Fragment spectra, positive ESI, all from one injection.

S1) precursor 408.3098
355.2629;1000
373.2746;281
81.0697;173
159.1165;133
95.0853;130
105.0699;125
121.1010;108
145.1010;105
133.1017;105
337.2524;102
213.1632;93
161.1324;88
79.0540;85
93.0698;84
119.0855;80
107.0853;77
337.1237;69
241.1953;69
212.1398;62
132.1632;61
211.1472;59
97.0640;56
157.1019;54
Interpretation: Ion formula C24H42NO4+; adduct and structure open. Likely class: Steroids and steroid derivatives. Estimated probability 1.00. Elutes at 368 s.
Possible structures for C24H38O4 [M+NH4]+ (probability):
  0.37 Apocholic acid, CC(CCC(=O)O)C1CCC2=C3CCC4CC(O)CCC4(C)C3CC(O)C21C
  0.07 7alpha-hydroxy-3-oxo-5beta-cholan-24-oate, CC(CCC(=O)O)C1CCC2C3C(O)CC4CC(=O)CCC4(C)C3CCC12C
  0.56 other
Assigned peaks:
  m/z 373.2746 C24H37O3+ (H2O + NH3 lost)
  m/z 355.2629 C24H35O2+ (2 H2O + NH3 lost)
  m/z 337.2524 C24H33O+ (H9NO3 lost)
  m/z 213.1632 C16H21+
  m/z 211.1472 C16H19+
  m/z 161.1324 C12H17+
  m/z 159.1165 C12H15+
  m/z 157.1019 C12H13+
  m/z 145.1010 C11H13+
  m/z 133.1017 C10H13+
  m/z 121.1010 C9H13+
  m/z 119.0855 C9H11+
  m/z 107.0853 C8H11+
  m/z 105.0699 C8H9+
  m/z 97.0640 C6H9O+
  m/z 95.0853 C7H11+
  m/z 93.0698 C7H9+
  m/z 81.0697 C6H9+
  m/z 79.0540 C6H7+

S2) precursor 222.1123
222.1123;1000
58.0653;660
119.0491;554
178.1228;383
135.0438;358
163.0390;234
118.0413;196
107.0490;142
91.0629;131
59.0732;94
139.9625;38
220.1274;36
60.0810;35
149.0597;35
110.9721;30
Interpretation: Ion formula C12H16NO3+; adduct and structure open. Estimated probability 1.00. Elutes at 364 s.
Assigned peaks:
  m/z 222.1123 precursor
  m/z 178.1228 C11H16NO+ (CO2 lost)
  m/z 163.0390 C9H7O3+ (C3H9N lost)
  m/z 149.0597 C9H9O2+ (C3H7NO lost)
  m/z 135.0438 C8H7O2+ (C4H9NO lost)
  m/z 119.0491 C8H7O+
  m/z 118.0413 C8H6O+•
  m/z 107.0490 C7H7O+
  m/z 60.0810 C3H10N+
  m/z 58.0653 C3H8N+

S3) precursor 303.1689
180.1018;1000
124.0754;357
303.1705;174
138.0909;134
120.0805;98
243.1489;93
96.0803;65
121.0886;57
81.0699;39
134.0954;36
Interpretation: Ion formula C17H23N2O3+; adduct and structure open. Estimated probability 0.99. Elutes at 368 s.
Assigned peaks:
  m/z 303.1705 precursor
  m/z 243.1489 C15H19N2O+ (C2H4O2 lost)
  m/z 180.1018 C10H14NO2+
  m/z 138.0909 C8H12NO+
  m/z 124.0754 C7H10NO+
  m/z 120.0805 C8H10N+
  m/z 96.0803 C6H10N+

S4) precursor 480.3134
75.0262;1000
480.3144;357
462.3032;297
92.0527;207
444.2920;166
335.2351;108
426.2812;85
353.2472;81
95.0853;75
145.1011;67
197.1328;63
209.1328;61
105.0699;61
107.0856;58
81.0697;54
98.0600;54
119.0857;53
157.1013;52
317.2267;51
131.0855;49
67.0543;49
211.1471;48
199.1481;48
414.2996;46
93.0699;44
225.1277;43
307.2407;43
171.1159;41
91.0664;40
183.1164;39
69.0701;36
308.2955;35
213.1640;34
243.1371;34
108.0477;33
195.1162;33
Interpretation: Level 3: related to the [M+H]+ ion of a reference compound, CSCCNC1CCC2(C)C(C1)CC(O)C1C2CC(O)C2(C)C(C(C)CCC(=O)O)CCC12, with -H2 (-2.0157 Da). Ion C27H46NO4S+, neutral C27H45NO4S. The scaffold is a hypothesis. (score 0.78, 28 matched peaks). Elutes at 367 s.
Assigned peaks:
  m/z 480.3144 precursor
  m/z 462.3032 C27H44NO3S+ (H2O lost)
  m/z 444.2920 C27H42NO2S+ (2 H2O lost)
  m/z 353.2472 C24H33O2+
  m/z 317.2267 C24H29+
  m/z 243.1371 C16H19O2+
  m/z 225.1277 C16H17O+
  m/z 213.1640 C16H21+
  m/z 211.1471 C16H19+
  m/z 209.1328 C16H17+
  m/z 199.1481 C15H19+
  m/z 197.1328 C15H17+
  m/z 195.1162 C15H15+
  m/z 183.1164 C14H15+
  m/z 171.1159 C13H15+
  m/z 157.1013 C12H13+
  m/z 145.1011 C11H13+
  m/z 131.0855 C10H11+
  m/z 119.0857 C9H11+
  m/z 107.0856 C8H11+
  m/z 105.0699 C8H9+
  m/z 95.0853 C7H11+
  m/z 93.0699 C7H9+
  m/z 92.0527 C3H10NS+
  m/z 81.0697 C6H9+
  m/z 75.0262 C3H7S+
  m/z 67.0543 C5H7+

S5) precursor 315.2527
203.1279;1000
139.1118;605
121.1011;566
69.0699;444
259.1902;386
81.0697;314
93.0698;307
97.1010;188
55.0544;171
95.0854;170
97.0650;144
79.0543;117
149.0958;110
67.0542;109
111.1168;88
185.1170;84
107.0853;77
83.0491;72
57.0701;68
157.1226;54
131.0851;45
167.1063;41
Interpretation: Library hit: Dibutyl sebacate; C18H34O4; [M+H]+; CCCCOC(=O)CCCCCCCCC(=O)OCCCC. Elutes at 371 s.
Assigned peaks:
  m/z 259.1902 C14H27O4+ (piece *OC(=O)CCCCCCCCC(=O)OCCCC)
  m/z 203.1279 C10H19O4+
  m/z 185.1170 C10H17O3+
  m/z 167.1063 C10H15O2+
  m/z 157.1226 C9H17O2+ (piece *CCCCC(=O)OCCCC)
  m/z 149.0958 C10H13O+
  m/z 139.1118 C9H15O+
  m/z 131.0851 C10H11+
  m/z 121.1011 C9H13+
  m/z 111.1168 C8H15+
  m/z 107.0853 C8H11+
  m/z 97.1010 C7H13+
  m/z 97.0650 C6H9O+
  m/z 95.0854 C7H11+
  m/z 93.0698 C7H9+
  m/z 83.0491 C5H7O+
  m/z 81.0697 C6H9+
  m/z 79.0543 C6H7+
  m/z 69.0699 C5H9+
  m/z 67.0542 C5H7+
  m/z 57.0701 C4H9+ (piece *CCCC)
  m/z 55.0544 C4H7+

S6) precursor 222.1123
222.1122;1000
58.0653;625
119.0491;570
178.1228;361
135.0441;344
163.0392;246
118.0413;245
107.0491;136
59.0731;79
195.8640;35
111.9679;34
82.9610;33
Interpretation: Ion formula C12H16NO3+; adduct and structure open. Estimated probability 1.00. Elutes at 367 s.
Assigned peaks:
  m/z 222.1122 precursor
  m/z 178.1228 C11H16NO+ (CO2 lost)
  m/z 163.0392 C9H7O3+ (C3H9N lost)
  m/z 135.0441 C8H7O2+ (C4H9NO lost)
  m/z 119.0491 C8H7O+
  m/z 118.0413 C8H6O+•
  m/z 107.0491 C7H7O+
  m/z 58.0653 C3H8N+

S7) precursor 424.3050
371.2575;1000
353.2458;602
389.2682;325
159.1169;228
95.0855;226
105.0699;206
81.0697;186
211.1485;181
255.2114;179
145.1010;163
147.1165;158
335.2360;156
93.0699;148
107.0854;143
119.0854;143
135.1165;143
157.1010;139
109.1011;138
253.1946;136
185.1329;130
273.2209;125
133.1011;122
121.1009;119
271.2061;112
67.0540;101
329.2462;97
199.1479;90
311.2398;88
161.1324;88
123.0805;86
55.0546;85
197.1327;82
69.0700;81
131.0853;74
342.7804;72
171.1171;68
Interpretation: Ion C24H42NO5+, likely [M+NH4]+ of C24H38O5; structure open. Estimated probability 1.00. Elutes at 370 s.
Possible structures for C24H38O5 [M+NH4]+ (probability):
  0.16 3-Dehydrocholic acid, CC(CCC(=O)O)C1CCC2C3C(O)CC4CC(=O)CCC4(C)C3CC(O)C12C
  0.04 CC1(C2C(O)CC3(O)C4CCC5CC(O)CCC5(C)C4CCC23C)COC(=O)C1
  0.03 CC(=O)C1(O)C(C)CC2C3CCC4CC(O)(CC(=O)O)CCC4(C)C3CCC21C
  0.77 other
Assigned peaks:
  m/z 389.2682 C24H37O4+ (H2O + NH3 lost)
  m/z 371.2575 C24H35O3+ (2 H2O + NH3 lost)
  m/z 335.2360 C24H31O+ (H11NO4 lost)
  m/z 329.2462 C22H33O2+ (C2H9NO3 lost)
  m/z 273.2209 C19H29O+
  m/z 211.1485 C16H19+
  m/z 199.1479 C15H19+
  m/z 197.1327 C15H17+
  m/z 185.1329 C14H17+
  m/z 171.1171 C13H15+
  m/z 161.1324 C12H17+
  m/z 159.1169 C12H15+
  m/z 157.1010 C12H13+
  m/z 147.1165 C11H15+
  m/z 145.1010 C11H13+
  m/z 135.1165 C10H15+
  m/z 133.1011 C10H13+
  m/z 131.0853 C10H11+
  m/z 123.0805 C8H11O+
  m/z 121.1009 C9H13+
  m/z 119.0854 C9H11+
  m/z 109.1011 C8H13+
  m/z 107.0854 C8H11+
  m/z 105.0699 C8H9+
  m/z 95.0855 C7H11+
  m/z 93.0699 C7H9+
  m/z 81.0697 C6H9+
  m/z 69.0700 C5H9+
  m/z 67.0540 C5H7+
  m/z 55.0546 C4H7+

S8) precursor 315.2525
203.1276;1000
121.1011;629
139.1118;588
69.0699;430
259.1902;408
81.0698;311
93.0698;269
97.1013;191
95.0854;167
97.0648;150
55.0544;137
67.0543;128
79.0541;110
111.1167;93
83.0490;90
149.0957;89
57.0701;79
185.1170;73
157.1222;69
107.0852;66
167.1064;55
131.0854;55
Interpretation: C18H34O4, seen as [M+H]+. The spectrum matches Dibutyl sebacate, CCCCOC(=O)CCCCCCCCC(=O)OCCCC (MSI level 2). (Lipids and lipid-like molecules > Fatty Acyls). Elutes at 367 s.
Assigned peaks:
  m/z 259.1902 C14H27O4+ (piece *OC(=O)CCCCCCCCC(=O)OCCCC)
  m/z 203.1276 C10H19O4+
  m/z 185.1170 C10H17O3+
  m/z 167.1064 C10H15O2+
  m/z 157.1222 C9H17O2+ (piece *CCCCC(=O)OCCCC)
  m/z 149.0957 C10H13O+
  m/z 139.1118 C9H15O+
  m/z 131.0854 C10H11+
  m/z 121.1011 C9H13+
  m/z 111.1167 C8H15+
  m/z 107.0852 C8H11+
  m/z 97.1013 C7H13+
  m/z 97.0648 C6H9O+
  m/z 95.0854 C7H11+
  m/z 93.0698 C7H9+
  m/z 83.0490 C5H7O+
  m/z 81.0698 C6H9+
  m/z 79.0541 C6H7+
  m/z 69.0699 C5H9+
  m/z 67.0543 C5H7+
  m/z 57.0701 C4H9+ (piece *CCCC)
  m/z 55.0544 C4H7+

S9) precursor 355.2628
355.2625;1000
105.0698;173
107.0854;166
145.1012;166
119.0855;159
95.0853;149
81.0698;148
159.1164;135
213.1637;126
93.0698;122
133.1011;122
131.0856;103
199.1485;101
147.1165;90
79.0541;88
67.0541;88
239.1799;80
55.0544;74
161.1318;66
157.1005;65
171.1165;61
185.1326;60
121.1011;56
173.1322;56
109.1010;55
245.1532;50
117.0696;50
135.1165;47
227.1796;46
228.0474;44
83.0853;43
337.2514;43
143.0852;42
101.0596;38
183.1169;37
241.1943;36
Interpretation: Ion formula C24H35O2+; adduct and structure open. Likely class: Steroids and steroid derivatives. Possibly formed in the source. Estimated probability 1.00. Elutes at 365 s.
Assigned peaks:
  m/z 355.2625 precursor
  m/z 337.2514 C24H33O+ (H2O lost)
  m/z 245.1532 C16H21O2+
  m/z 241.1943 C18H25+
  m/z 239.1799 C18H23+
  m/z 227.1796 C17H23+
  m/z 213.1637 C16H21+
  m/z 199.1485 C15H19+
  m/z 185.1326 C14H17+
  m/z 183.1169 C14H15+
  m/z 173.1322 C13H17+
  m/z 171.1165 C13H15+
  m/z 161.1318 C12H17+
  m/z 159.1164 C12H15+
  m/z 157.1005 C12H13+
  m/z 147.1165 C11H15+
  m/z 145.1012 C11H13+
  m/z 143.0852 C11H11+
  m/z 135.1165 C10H15+
  m/z 133.1011 C10H13+
  m/z 131.0856 C10H11+
  m/z 121.1011 C9H13+
  m/z 119.0855 C9H11+
  m/z 117.0696 C9H9+
  m/z 109.1010 C8H13+
  m/z 107.0854 C8H11+
  m/z 105.0698 C8H9+
  m/z 101.0596 C5H9O2+
  m/z 95.0853 C7H11+
  m/z 93.0698 C7H9+
  m/z 83.0853 C6H11+
  m/z 81.0698 C6H9+
  m/z 79.0541 C6H7+
  m/z 67.0541 C5H7+
  m/z 55.0544 C4H7+

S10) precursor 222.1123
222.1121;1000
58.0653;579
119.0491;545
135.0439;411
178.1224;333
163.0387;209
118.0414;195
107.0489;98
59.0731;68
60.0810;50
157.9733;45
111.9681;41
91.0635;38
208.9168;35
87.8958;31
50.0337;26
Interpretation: Ion formula C12H16NO3+; adduct and structure open. Estimated probability 1.00. Elutes at 372 s.
Assigned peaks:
  m/z 222.1121 precursor
  m/z 178.1224 C11H16NO+ (CO2 lost)
  m/z 163.0387 C9H7O3+ (C3H9N lost)
  m/z 135.0439 C8H7O2+ (C4H9NO lost)
  m/z 119.0491 C8H7O+
  m/z 118.0414 C8H6O+•
  m/z 107.0489 C7H7O+
  m/z 60.0810 C3H10N+
  m/z 58.0653 C3H8N+

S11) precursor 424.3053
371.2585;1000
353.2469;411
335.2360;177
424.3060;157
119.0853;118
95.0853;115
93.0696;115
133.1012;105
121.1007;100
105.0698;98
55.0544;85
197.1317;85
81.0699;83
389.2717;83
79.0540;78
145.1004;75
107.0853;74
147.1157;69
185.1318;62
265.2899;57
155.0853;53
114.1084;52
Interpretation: C24H38O5, [M+NH4]+: 3-Dehydrocholic acid or an isomer (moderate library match). C1CC(C(C)CCC(=O)O)C2(C)C(O)CC3C(C(O)CC4CC(=O)CCC43C)C12. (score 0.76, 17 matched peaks). Elutes at 366 s.
Assigned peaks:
  m/z 424.3060 precursor
  m/z 371.2585 C24H35O3+ (2 H2O + NH3 lost)
  m/z 353.2469 C24H33O2+ (H9NO3 lost)
  m/z 335.2360 C24H31O+ (H11NO4 lost)
  m/z 197.1317 C15H17+
  m/z 185.1318 C14H17+
  m/z 145.1004 C11H13+
  m/z 133.1012 C10H13+
  m/z 121.1007 C9H13+
  m/z 119.0853 C9H11+
  m/z 107.0853 C8H11+
  m/z 105.0698 C8H9+
  m/z 95.0853 C7H11+
  m/z 93.0696 C7H9+
  m/z 81.0699 C6H9+
  m/z 79.0540 C6H7+
  m/z 55.0544 C4H7+

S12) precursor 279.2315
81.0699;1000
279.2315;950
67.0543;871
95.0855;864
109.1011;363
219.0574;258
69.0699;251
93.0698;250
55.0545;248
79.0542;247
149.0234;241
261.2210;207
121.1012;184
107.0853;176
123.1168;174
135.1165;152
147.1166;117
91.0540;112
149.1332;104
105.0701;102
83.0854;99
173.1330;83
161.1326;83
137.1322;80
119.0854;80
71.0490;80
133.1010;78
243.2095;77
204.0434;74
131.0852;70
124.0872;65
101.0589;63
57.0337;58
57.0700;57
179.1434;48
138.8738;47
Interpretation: Ion formula C18H31O2+; adduct and structure open. Likely class: Fatty Acyls. Possibly formed in the source. Estimated probability 1.00. Elutes at 368 s.
Assigned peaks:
  m/z 279.2315 precursor
  m/z 261.2210 C18H29O+ (H2O lost)
  m/z 179.1434 C12H19O+
  m/z 161.1326 C12H17+
  m/z 149.1332 C11H17+
  m/z 147.1166 C11H15+
  m/z 137.1322 C10H17+
  m/z 135.1165 C10H15+
  m/z 133.1010 C10H13+
  m/z 131.0852 C10H11+
  m/z 123.1168 C9H15+
  m/z 121.1012 C9H13+
  m/z 119.0854 C9H11+
  m/z 109.1011 C8H13+
  m/z 107.0853 C8H11+
  m/z 105.0701 C8H9+
  m/z 101.0589 C5H9O2+
  m/z 95.0855 C7H11+
  m/z 93.0698 C7H9+
  m/z 91.0540 C7H7+
  m/z 83.0854 C6H11+
  m/z 81.0699 C6H9+
  m/z 79.0542 C6H7+
  m/z 71.0490 C4H7O+
  m/z 69.0699 C5H9+
  m/z 67.0543 C5H7+
  m/z 57.0700 C4H9+
  m/z 57.0337 C3H5O+
  m/z 55.0545 C4H7+

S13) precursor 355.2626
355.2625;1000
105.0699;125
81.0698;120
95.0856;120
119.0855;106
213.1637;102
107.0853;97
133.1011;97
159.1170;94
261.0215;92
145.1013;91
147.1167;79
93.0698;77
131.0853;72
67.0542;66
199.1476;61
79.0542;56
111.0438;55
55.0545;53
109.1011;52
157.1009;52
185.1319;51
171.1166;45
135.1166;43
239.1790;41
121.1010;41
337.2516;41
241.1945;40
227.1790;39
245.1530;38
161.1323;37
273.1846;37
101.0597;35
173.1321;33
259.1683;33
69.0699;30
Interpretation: Ion formula C24H35O2+; adduct and structure open. Likely class: Steroids and steroid derivatives. Possibly formed in the source. Estimated probability 1.00. Elutes at 368 s.
Assigned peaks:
  m/z 355.2625 precursor
  m/z 337.2516 C24H33O+ (H2O lost)
  m/z 273.1846 C18H25O2+ (C6H10 lost)
  m/z 259.1683 C17H23O2+ (C7H12 lost)
  m/z 245.1530 C16H21O2+
  m/z 241.1945 C18H25+
  m/z 239.1790 C18H23+
  m/z 227.1790 C17H23+
  m/z 213.1637 C16H21+
  m/z 199.1476 C15H19+
  m/z 185.1319 C14H17+
  m/z 173.1321 C13H17+
  m/z 171.1166 C13H15+
  m/z 161.1323 C12H17+
  m/z 159.1170 C12H15+
  m/z 157.1009 C12H13+
  m/z 147.1167 C11H15+
  m/z 145.1013 C11H13+
  m/z 135.1166 C10H15+
  m/z 133.1011 C10H13+
  m/z 131.0853 C10H11+
  m/z 121.1010 C9H13+
  m/z 119.0855 C9H11+
  m/z 111.0438 C6H7O2+
  m/z 109.1011 C8H13+
  m/z 107.0853 C8H11+
  m/z 105.0699 C8H9+
  m/z 101.0597 C5H9O2+
  m/z 95.0856 C7H11+
  m/z 93.0698 C7H9+
  m/z 81.0698 C6H9+
  m/z 79.0542 C6H7+
  m/z 69.0699 C5H9+
  m/z 67.0542 C5H7+
  m/z 55.0545 C4H7+

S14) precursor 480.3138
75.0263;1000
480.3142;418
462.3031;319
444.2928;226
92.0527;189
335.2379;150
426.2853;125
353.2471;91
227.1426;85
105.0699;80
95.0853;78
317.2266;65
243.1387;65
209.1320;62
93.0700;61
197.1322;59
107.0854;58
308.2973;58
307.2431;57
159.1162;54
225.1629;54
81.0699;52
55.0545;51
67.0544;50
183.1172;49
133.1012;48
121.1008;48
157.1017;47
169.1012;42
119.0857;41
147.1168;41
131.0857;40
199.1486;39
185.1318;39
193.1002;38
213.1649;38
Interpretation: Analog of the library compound (CSCCNC1CCC2(C)C(C1)CC(O)C1C2CC(O)C2(C)C(C(C)CCC(=O)O)CCC12); mass difference -2.0157, -H2. Formula C27H45NO4S, [M+H]+. Reads as two fewer hydrogens (one more ring or double bond). The formula is firmer than the structure. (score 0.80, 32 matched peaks). Elutes at 370 s.
Assigned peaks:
  m/z 480.3142 precursor
  m/z 462.3031 C27H44NO3S+ (H2O lost)
  m/z 444.2928 C27H42NO2S+ (2 H2O lost)
  m/z 353.2471 C24H33O2+
  m/z 335.2379 C24H31O+
  m/z 317.2266 C24H29+
  m/z 243.1387 C16H19O2+
  m/z 227.1426 C16H19O+
  m/z 225.1629 C17H21+
  m/z 209.1320 C16H17+
  m/z 199.1486 C15H19+
  m/z 197.1322 C15H17+
  m/z 185.1318 C14H17+
  m/z 183.1172 C14H15+
  m/z 169.1012 C13H13+
  m/z 159.1162 C12H15+
  m/z 157.1017 C12H13+
  m/z 147.1168 C11H15+
  m/z 133.1012 C10H13+
  m/z 131.0857 C10H11+
  m/z 121.1008 C9H13+
  m/z 119.0857 C9H11+
  m/z 107.0854 C8H11+
  m/z 105.0699 C8H9+
  m/z 95.0853 C7H11+
  m/z 93.0700 C7H9+
  m/z 92.0527 C3H10NS+
  m/z 81.0699 C6H9+
  m/z 75.0263 C3H7S+
  m/z 67.0544 C5H7+

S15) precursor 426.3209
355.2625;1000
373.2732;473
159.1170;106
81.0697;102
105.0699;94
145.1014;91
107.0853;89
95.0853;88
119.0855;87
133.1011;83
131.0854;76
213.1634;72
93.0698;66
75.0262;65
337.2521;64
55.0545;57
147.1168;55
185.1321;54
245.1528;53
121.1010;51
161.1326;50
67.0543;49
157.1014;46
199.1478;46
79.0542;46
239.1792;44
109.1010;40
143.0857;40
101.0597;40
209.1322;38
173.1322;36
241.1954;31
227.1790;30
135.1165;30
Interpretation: Level 2: cholic acid | C24H40O5 | [M+NH4]+ | CC(CCC(=O)O)C1CCC2C3C(O)CC4CC(O)CCC4(C)C3CC(O)C12C. Elutes at 372 s.
Assigned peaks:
  m/z 373.2732 C24H37O3+ (2 H2O + NH3 lost)
  m/z 355.2625 C24H35O2+ (H9NO3 lost)
  m/z 337.2521 C24H33O+ (H11NO4 lost)
  m/z 227.1790 C17H23+
  m/z 213.1634 C16H21+
  m/z 209.1322 C16H17+
  m/z 199.1478 C15H19+
  m/z 185.1321 C14H17+
  m/z 173.1322 C13H17+
  m/z 161.1326 C12H17+
  m/z 159.1170 C12H15+
  m/z 157.1014 C12H13+
  m/z 147.1168 C11H15+
  m/z 145.1014 C11H13+
  m/z 143.0857 C11H11+
  m/z 133.1011 C10H13+
  m/z 131.0854 C10H11+
  m/z 121.1010 C9H13+
  m/z 119.0855 C9H11+
  m/z 109.1010 C8H13+
  m/z 107.0853 C8H11+
  m/z 105.0699 C8H9+
  m/z 101.0597 C5H9O2+ (piece *C(C)CCC(=O)O)
  m/z 95.0853 C7H11+
  m/z 93.0698 C7H9+
  m/z 81.0697 C6H9+
  m/z 79.0542 C6H7+
  m/z 67.0543 C5H7+
  m/z 55.0545 C4H7+

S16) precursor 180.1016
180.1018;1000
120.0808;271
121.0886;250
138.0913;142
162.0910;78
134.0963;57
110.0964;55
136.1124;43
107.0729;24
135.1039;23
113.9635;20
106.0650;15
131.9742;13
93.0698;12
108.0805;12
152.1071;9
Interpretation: Ion formula C10H14NO2+; adduct and structure open. Likely class: Pyridines and derivatives. Estimated probability 1.00. Elutes at 367 s.
Assigned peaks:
  m/z 180.1018 precursor
  m/z 162.0910 C10H12NO+ (H2O lost)
  m/z 138.0913 C8H12NO+ (C2H2O lost)
  m/z 136.1124 C9H14N+ (CO2 lost)
  m/z 134.0963 C9H12N+ (CH2O2 lost)
  m/z 121.0886 C8H11N+•
  m/z 120.0808 C8H10N+ (C2H4O2 lost)
  m/z 110.0964 C7H12N+ (C3H2O2 lost)
  m/z 108.0805 C7H10N+ (C3H4O2 lost)
  m/z 106.0650 C7H8N+ (C3H6O2 lost)
  m/z 93.0698 C7H9+ (C3H5NO2 lost)

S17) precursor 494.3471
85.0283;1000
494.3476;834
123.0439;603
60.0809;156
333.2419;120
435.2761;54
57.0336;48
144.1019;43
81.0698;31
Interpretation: Level 3: CAR 21:4;O2 | C28H47NO6 | [M+H]+. Elutes at 366 s.
Assigned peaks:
  m/z 494.3476 precursor
  m/z 333.2419 C21H33O3+
  m/z 144.1019 C7H14NO2+
  m/z 123.0439 C7H7O2+
  m/z 85.0283 C4H5O2+
  m/z 60.0809 C3H10N+
  m/z 57.0336 C3H5O+

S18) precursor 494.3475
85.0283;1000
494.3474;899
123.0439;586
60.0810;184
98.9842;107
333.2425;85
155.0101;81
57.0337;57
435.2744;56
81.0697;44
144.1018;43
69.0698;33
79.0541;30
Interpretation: [M+H]+ of CAR 21:4;O2, C28H47NO6 (rule-based lipid annotation). Elutes at 370 s.
Assigned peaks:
  m/z 494.3474 precursor
  m/z 435.2744 C25H39O6+ (C3H9N lost)
  m/z 333.2425 C21H33O3+
  m/z 144.1018 C7H14NO2+
  m/z 123.0439 C7H7O2+
  m/z 85.0283 C4H5O2+
  m/z 81.0697 C6H9+
  m/z 60.0810 C3H10N+
  m/z 57.0337 C3H5O+

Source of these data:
Source: Mus musculus
MS platform: Q Exactive
Extract: 70% methanol
Genotype: Baat knockout
Material: feces
Title: BAAT knockout mouse metabolome
